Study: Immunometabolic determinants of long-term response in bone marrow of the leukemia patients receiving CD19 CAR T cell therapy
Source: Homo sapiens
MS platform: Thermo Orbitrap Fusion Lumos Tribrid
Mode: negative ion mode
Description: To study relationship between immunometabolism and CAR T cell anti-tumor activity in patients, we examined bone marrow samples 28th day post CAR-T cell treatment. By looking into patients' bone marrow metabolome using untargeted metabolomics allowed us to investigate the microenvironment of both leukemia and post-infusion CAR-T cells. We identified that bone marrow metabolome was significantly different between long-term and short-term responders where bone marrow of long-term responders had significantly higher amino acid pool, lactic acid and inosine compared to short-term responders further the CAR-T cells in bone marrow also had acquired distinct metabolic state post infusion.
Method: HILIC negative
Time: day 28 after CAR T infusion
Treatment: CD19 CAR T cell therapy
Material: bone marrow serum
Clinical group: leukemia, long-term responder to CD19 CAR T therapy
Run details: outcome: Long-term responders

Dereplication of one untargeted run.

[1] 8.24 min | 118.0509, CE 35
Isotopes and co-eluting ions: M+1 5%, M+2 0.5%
- LARGE (above 33% of base peak): 74.024 [C2H4NO2-]
- MEDIUM (8-33%): 59.013 [C2H3O2-]
- SMALL (below 8%): 118.050 [C4H8NO3- (precursor)]
Assignment: Likely formula C4H9NO3 ([M-H]-, ion C4H8NO3-). Likely class: Carboxylic acids and derivatives.
Chance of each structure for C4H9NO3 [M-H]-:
- N-hydroxy-N-(1-hydroxyethyl)acetamide, CC(=O)N(O)C(C)O 45%
- N,3-dihydroxybutanamide, CC(O)CC(=O)NO 5%
- threonine, CC(O)C(N)C(=O)O 5%
- N-hydroxy-N-(2-hydroxyethyl)acetamide, CC(=O)N(O)CCO 4%
- other 41%

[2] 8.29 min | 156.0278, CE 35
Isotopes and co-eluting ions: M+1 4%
- LARGE (above 33% of base peak): 59.013 [C2H3O2-]	74.024 [C2H4NO2-]
- SMALL (below 8%): 60.017
Assignment: Ion formula C4H7NNaO4-; adduct and structure open. This ion alone may not settle the call.

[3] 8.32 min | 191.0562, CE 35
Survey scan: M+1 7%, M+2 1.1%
- LARGE (above 33% of base peak): 44.998 [CHO2-]	85.029 [C4H5O2-]	191.055 [C7H11O6- (precursor)]
- MEDIUM (8-33%): 41.003 [C2HO-]	43.018 [C2H3O-]	57.034 [C3H5O-]	59.013 [C2H3O2- acetate or sugar cross-ring ion]	71.013 [C3H3O2-]	87.008 [C3H3O3-]	93.034 [C6H5O-]
- SMALL (below 8%): 67.019 [C4H3O-]	69.034 [C4H5O-]	73.029 [C3H5O2-]	81.034 [C5H5O-]	83.050 [C5H7O-]	109.029 [C6H5O2-]	111.008	111.045 [C6H7O2-]	127.039 [C6H7O3-]
Assignment: C7H12O6, seen as [M-H]-. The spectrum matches Quinic acid, O=C(O)C1(O)CC(O)C(O)C(O)C1 (MSI level 2). Compound class: Organooxygen compounds.

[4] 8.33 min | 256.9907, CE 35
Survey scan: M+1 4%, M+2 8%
- LARGE (above 33% of base peak): 80.965 [HO3S-]	175.018 [C5H7N2O3S-]
- MEDIUM (8-33%): 59.014 [C2H3O2-]	74.024 [C2H4NO2-]	79.957	83.050 [C5H7O-]	99.056 [C4H7N2O-]	102.002 [C3H4NOS-]	112.937 [HO3S2-]	118.050 [C4H8NO3-]	143.046 [C5H7N2O3-]	177.033 [C5H9N2O3S-]	178.983	196.994	214.913	238.949
- SMALL (below 8%): 58.030 [C2H4NO-]	74.007 [C2H4NS-]	81.046 [C4H5N2-]	81.909	83.884	85.040 [C3H5N2O-]	96.960 [HO4S-]	112.941	131.028 [C4H7N2OS-]	133.893	141.823	154.947 [C2H3O4S2-]	156.944	200.252	242.076
Assignment: Likely formula C5H10N2O6S2 ([M-H]-, ion C5H9N2O6S2-). Likely class: Carboxylic acids and derivatives.
Chance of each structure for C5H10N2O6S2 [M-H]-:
- 2-[[(2R)-2-amino-3-sulfosulfanylpropanoyl]amino]acetic acid, NC(CSS(=O)(=O)O)C(=O)NCC(=O)O (in silico) 16%
- other 84%

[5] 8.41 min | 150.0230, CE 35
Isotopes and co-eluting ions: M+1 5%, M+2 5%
- LARGE (above 33% of base peak): 47.967	62.991 [CH3OS-]
- SMALL (below 8%): 41.998 [CNO-]	44.980 [CHS-]	63.962	76.970
Assignment: Ion formula C4H8NO3S-; adduct and structure open. Likely class: Carboxylic acids and derivatives.

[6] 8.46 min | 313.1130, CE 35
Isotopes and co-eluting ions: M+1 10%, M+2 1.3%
- LARGE (above 33% of base peak): 127.051 [C5H7N2O2-]	145.061 [C5H9N2O3-]
- MEDIUM (8-33%): 128.035 [C5H6NO3-]
- SMALL (below 8%): 84.045	109.040 [C5H5N2O-]
Assignment: Ion formula C10H18N4NaO6-; adduct and structure open. This ion alone may not settle the call.

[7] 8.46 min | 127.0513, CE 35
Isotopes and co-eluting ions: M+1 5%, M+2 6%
- LARGE (above 33% of base peak): 41.998 [CNO-]
- MEDIUM (8-33%): 82.029 [C4H4NO-]	127.051 [C5H7N2O2- (precursor)]
- SMALL (below 8%): 44.998 [CHO2-]	109.040
Assignment: Ion formula C5H7N2O2-; adduct and structure open. May be an in-source fragment of 6.

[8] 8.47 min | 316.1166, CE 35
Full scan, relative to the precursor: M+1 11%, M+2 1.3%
- LARGE (above 33% of base peak): 59.013 [C2H3O2-]	78.959 [O3P-]	242.079 [C7H17NO6P-]
- MEDIUM (8-33%): 152.995 [C3H6O5P-]	168.042 [C4H11NO4P-]
Assignment: Ion formula C10H23NO8P-; adduct and structure open. Likely class: Glycerophospholipids.

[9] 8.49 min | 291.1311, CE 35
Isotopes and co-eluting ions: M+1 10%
- LARGE (above 33% of base peak): 127.051 [C5H7N2O2-]	145.061 [C5H9N2O3-]
- MEDIUM (8-33%): 109.040 [C5H5N2O-]	128.035 [C5H6NO3-]
- SMALL (below 8%): 74.024	84.045 [C4H6NO-]	101.072
Assignment: Ion formula C10H19N4O6-; adduct and structure open. Likely class: Carboxylic acids and derivatives.

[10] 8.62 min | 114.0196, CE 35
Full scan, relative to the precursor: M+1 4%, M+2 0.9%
- LARGE (above 33% of base peak): 41.998 [CNO-]
- MEDIUM (8-33%): 68.995	69.999	70.029 [C3H4NO-]
- SMALL (below 8%): 71.013 [C3H3O2-]
Assignment: Ion formula C4H4NO3-; adduct and structure open.

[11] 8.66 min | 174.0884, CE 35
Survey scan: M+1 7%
- LARGE (above 33% of base peak): 131.082 [C5H11N2O2-]
- MEDIUM (8-33%): 41.998 [CNO-]
Assignment: Ion formula C6H12N3O3-; adduct and structure open. Likely class: Carboxylic acids and derivatives.

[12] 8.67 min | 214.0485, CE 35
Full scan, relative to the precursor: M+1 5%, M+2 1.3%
- LARGE (above 33% of base peak): 78.959 [O3P-]
- MEDIUM (8-33%): 140.011 [C2H7NO4P-]
- SMALL (below 8%): 152.995
Assignment: Ion formula C5H13NO6P-; adduct and structure open. Likely class: Glycerophospholipids.
